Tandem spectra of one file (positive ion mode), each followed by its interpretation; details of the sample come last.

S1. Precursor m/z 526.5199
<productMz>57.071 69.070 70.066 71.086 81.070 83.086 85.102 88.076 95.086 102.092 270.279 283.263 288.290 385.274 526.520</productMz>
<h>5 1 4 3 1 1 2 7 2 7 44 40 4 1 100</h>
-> Main product ions: 270.279 C17H36NO+, 71.086 C5H11+, 57.071 C4H9+. Ion formula C33H68NO3+; adduct and structure open. Estimated probability 0.98. Energy setting: 30.

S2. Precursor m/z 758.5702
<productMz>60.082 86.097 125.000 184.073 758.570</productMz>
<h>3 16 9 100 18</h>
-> phosphatidylcholine; PC 34:2; C42H80NO8P; [M+H]+. Energy setting: 30.

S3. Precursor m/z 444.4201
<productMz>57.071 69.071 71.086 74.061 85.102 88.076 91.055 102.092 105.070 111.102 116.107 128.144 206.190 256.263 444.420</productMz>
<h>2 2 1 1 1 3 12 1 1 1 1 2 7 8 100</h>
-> Assigned ions: 256.263 C16H34NO+, 206.190 C14H24N+, 91.055 C7H7+. C30H54NO+; most likely C30H53NO as [M+H]+. No structure assigned. Estimated probability 0.91. Energy setting: 30.
Candidates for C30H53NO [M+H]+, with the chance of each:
- 0.18 CCCCCCCCCCCCCCCC(=O)NCCCCCCCCc1ccccc1 (in silico)
- 0.82 something else
